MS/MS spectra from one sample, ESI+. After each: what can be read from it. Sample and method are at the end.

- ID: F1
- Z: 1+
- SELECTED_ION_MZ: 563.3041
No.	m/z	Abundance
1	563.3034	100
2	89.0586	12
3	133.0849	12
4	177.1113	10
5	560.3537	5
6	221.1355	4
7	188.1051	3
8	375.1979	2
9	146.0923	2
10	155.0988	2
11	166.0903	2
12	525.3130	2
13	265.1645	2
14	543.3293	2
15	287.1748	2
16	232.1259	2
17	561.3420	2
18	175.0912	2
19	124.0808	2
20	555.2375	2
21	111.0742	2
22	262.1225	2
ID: C25H48NaO12+; most likely C25H48O12 as [M+Na]+. No structure assigned. This ion alone may not settle the call. Estimated probability 0.90. RT 230 s.
Assigned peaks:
  563.3034: C25H48NaO12+ precursor
  375.1979: C16H32NaO8+
  265.1645: C12H25O6+
  133.0849: C6H13O3+
  89.0586: C4H9O2+

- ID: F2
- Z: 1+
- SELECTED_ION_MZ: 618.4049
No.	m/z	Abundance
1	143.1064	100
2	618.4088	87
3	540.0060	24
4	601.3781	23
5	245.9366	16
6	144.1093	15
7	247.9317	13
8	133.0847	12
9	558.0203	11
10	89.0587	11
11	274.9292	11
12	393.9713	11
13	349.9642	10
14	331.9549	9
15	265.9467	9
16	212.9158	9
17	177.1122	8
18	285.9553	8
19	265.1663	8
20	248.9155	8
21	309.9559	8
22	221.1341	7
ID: C28H60NO13+; most likely C28H56O13 as [M+NH4]+. No structure assigned. Estimated probability 0.96. RT 263 s.
Ranked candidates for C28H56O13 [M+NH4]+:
  CCCCCC(=O)OCCOCCOCCOCCOCCOCCOCCOCCOCCOCCOCCO, p=50%
  CCC(C)(C)C(=O)OCCOCCOCCOCCOCCOCCOCCOCCOCCOCCOCCO, p=10%
  other, p=40%
Assigned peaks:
  618.4088: C28H60NO13+ precursor
  601.3781: C28H57O13+
  143.1064: C8H15O2+
  133.0847: C6H13O3+
  89.0587: C4H9O2+

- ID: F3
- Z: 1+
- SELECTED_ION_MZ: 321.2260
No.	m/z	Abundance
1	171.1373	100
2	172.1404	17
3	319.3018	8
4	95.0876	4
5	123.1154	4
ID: C16H33O6+; most likely C16H32O6 as [M+H]+. No structure assigned. Class: Fatty Acyls. Estimated probability 0.96. RT 292 s.
Ranked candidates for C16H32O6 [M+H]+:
  2-[2-[2-(2-hydroxyethoxy)ethoxy]ethoxy]ethyl octanoate, CCCCCCCC(=O)OCCOCCOCCOCCO, p=39%
  other, p=61%
Assigned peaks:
  171.1373: C10H19O2+

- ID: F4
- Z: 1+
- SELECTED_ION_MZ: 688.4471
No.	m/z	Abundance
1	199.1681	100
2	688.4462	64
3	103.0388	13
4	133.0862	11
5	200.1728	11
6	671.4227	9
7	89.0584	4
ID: C32H66NO14+; most likely C32H62O14 as [M+NH4]+. No structure assigned. Class: Carboxylic acids and derivatives. Estimated probability 0.91. RT 340 s.
Ranked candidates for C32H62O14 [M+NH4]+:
  CCCCCCCCCC(=O)OCCOCCOCCOCCOCCOCCOCCOCCOCCOCCOCC(=O)O, p=50%
  CCCCCCCCCC(=O)OCCOC(=O)COCCOCCOCCOCCOCCOCCOCCOCCOCCO (in silico), p=5%
  other, p=45%
Assigned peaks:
  688.4462: C32H66NO14+ precursor
  671.4227: C32H63O14+
  199.1681: C12H23O2+
  133.0862: C6H13O3+
  103.0388: C4H7O3+

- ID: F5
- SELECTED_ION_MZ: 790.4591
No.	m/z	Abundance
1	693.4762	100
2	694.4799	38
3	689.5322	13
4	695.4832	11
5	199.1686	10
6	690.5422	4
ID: No annotation. RT 343 s.

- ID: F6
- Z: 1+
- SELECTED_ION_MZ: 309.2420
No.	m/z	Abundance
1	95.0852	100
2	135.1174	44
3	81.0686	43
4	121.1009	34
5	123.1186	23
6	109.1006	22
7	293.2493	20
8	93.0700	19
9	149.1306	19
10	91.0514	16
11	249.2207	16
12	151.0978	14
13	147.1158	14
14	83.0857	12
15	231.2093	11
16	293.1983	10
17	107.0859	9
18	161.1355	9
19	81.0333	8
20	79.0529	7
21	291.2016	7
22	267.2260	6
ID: Ion formula C19H33O3+; adduct and structure open. Estimated probability 1.00. RT 348 s.
Assigned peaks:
  249.2207: C17H29O+
  231.2093: C17H27+
  147.1158: C11H15+
  135.1174: C10H15+
  121.1009: C9H13+
  109.1006: C8H13+
  107.0859: C8H11+
  95.0852: C7H11+
  93.0700: C7H9+
  83.0857: C6H11+
  81.0333: C5H5O+

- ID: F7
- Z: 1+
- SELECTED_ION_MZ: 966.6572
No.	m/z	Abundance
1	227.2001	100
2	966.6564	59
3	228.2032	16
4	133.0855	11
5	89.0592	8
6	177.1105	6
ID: C46H96NO19+; most likely C46H92O19 as [M+NH4]+. No structure assigned. Estimated probability 0.94. RT 371 s.
Ranked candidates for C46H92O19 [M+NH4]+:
  CCCCCCCCCCCC(=O)OCCOCCOCCOCCOCCOCCOCCOCCOCCOCCOCCOCCOCCOCCOCCOCCOCCO (in silico), p=19%
  other, p=81%
Assigned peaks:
  966.6564: C46H96NO19+ precursor
  227.2001: C14H27O2+
  133.0855: C6H13O3+
  89.0592: C4H9O2+

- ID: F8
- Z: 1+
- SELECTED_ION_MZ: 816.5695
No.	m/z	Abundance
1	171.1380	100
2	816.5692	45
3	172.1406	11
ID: C40H82NO15+; most likely C40H78O15 as [M+NH4]+. No structure assigned. Estimated probability 0.99. RT 421 s.
Ranked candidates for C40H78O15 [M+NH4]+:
  CCCCCCCC(=O)OCCOCCOCCOCCOCCOCCOCCOCCOCCOCCOCCOCCOC(=O)CCCCCCC, p=43%
  CCCCCCCCCC(=O)OCCOCCOCCOCCOCCOCCOCCOCCOCCOCCOCCOCCOC(=O)CCCCC, p=12%
  CCCCC(CC)C(=O)OCCOCCOCCOCCOCCOCCOCCOCCOCCOCCOCCOCCOC(=O)C(CC)CCCC, p=11%
  CCCCCCCC(=O)OCCOCCOCCOCCOCCOCCOCCOCCOCCOCCOCCOCCOC(=O)C(CC)CCCC, p=9%
  other, p=25%
Assigned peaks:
  816.5692: C40H82NO15+ precursor
  171.1380: C10H19O2+

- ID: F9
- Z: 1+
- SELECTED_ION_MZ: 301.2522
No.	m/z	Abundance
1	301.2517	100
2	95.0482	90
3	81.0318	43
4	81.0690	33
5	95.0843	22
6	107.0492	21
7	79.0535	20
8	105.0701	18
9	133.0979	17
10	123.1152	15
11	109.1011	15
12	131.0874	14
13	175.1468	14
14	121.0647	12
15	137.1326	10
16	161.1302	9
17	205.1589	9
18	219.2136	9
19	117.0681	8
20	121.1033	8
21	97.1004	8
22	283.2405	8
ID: Ion formula C21H33O+; adduct and structure open. Estimated probability 0.99. RT 426 s.
Ranked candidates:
  2-[(1E,8Z,11Z)-heptadeca-1,8,11-trienyl]furan, CCCCCC=CCC=CCCCCCC=Cc1ccco1 as [M+H]+, p=44%
  1,4-Epoxy-16-hydroxyheneicos-1,3,12,14-tetraene, CCCCCC(O)C=CC=CCCCCCCCc1ccco1 as [M+H-H2O]+, p=9%
  other, p=47%
Assigned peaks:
  301.2517: C21H33O+ precursor
  283.2405: C21H31+
  205.1589: C14H21O+
  175.1468: C13H19+
  137.1326: C10H17+
  121.0647: C8H9O+
  109.1011: C8H13+
  107.0492: C7H7O+
  105.0701: C8H9+
  97.1004: C7H13+
  95.0482: C6H7O+
  81.0690: C6H9+
  79.0535: C6H7+

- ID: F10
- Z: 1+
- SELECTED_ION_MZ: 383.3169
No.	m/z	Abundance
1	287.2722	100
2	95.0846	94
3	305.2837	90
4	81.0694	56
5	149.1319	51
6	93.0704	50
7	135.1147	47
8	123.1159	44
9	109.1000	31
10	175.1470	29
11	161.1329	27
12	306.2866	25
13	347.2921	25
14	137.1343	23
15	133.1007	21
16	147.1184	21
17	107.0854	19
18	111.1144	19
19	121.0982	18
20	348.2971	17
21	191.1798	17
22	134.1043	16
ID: C23H43O4+; most likely C23H42O4 as [M+H]+. No structure assigned. Class: Fatty Acyls. Estimated probability 0.90. RT 435 s.
Ranked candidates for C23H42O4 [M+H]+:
  2,4-dihydroxyhenicosa-12,15-dienyl acetate, CCCCCC=CCC=CCCCCCCCC(O)CC(O)COC(C)=O, p=37%
  other, p=63%
Assigned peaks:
  347.2921: C23H39O2+
  305.2837: C21H37O+
  287.2722: C21H35+
  191.1798: C14H23+
  175.1470: C13H19+
  161.1329: C12H17+
  149.1319: C11H17+
  133.1007: C10H13+
  123.1159: C9H15+
  109.1000: C8H13+
  107.0854: C8H11+
  95.0846: C7H11+
  93.0704: C7H9+
  81.0694: C6H9+

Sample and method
Species: Homo sapiens
Acquired on: maXis impact HD
Preparation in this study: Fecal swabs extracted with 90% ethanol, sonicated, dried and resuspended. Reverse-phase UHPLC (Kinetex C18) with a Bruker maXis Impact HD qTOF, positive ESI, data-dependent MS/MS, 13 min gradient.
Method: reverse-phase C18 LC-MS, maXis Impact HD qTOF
Extract: 90% ethanol-water
Material: stool (fecal swab)
Data set: American Gut Phase 1 - Metabolomics
Keywords: human, stool, fecal, metabolome
